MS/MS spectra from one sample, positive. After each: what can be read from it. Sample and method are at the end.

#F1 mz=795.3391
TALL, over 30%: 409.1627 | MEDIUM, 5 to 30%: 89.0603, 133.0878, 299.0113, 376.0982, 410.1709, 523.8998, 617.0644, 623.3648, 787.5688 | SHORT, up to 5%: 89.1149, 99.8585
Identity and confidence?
Composition C44H52NaO12+; not identified further. Retention time: 4.5 min.
Peaks:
- 409.1627 C22H26NaO6+

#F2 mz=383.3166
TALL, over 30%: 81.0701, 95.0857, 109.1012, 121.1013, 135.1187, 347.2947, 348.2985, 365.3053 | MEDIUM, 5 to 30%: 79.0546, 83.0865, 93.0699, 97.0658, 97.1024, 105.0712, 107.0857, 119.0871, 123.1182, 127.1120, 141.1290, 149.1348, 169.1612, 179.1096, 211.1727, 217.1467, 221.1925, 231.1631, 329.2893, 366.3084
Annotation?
Ion C23H43O4+, likely [M+H]+ of C23H42O4; structure open. Retention time: 4.5 min.
Peaks:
- 79.0546 C6H7+
- 81.0701 C6H9+
- 83.0865 C6H11+
- 93.0699 C7H9+
- 95.0857 C7H11+
- 97.0658 C6H9O+
- 107.0857 C8H11+
- 109.1012 C8H13+
- 121.1013 C9H13+
- 127.1120 C8H15O+
- 347.2947 C23H39O2+ (2 H2O lost)
- 365.3053 C23H41O3+ (H2O lost)

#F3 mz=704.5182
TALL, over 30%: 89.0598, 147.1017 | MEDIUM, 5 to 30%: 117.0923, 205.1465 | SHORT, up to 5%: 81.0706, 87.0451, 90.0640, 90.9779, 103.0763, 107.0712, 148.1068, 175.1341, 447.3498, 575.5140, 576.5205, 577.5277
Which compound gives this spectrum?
Ion C34H74NO13+, likely [M+NH4]+ of C34H70O13; structure open. Retention time: 4.5 min.
Peaks:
- 87.0451 C4H7O2+
- 89.0598 C4H9O2+
- 147.1017 C7H15O3+
- 205.1465 C13H19NO+•

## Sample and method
Source: Zea mays
MS platform: Q-Exactive
Preparation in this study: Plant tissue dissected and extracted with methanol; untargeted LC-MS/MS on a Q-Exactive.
Material: corn plant tissue
Extract: methanol
Treatment: untreated control
Title: Corn-Bacillus Interaction V
Keywords: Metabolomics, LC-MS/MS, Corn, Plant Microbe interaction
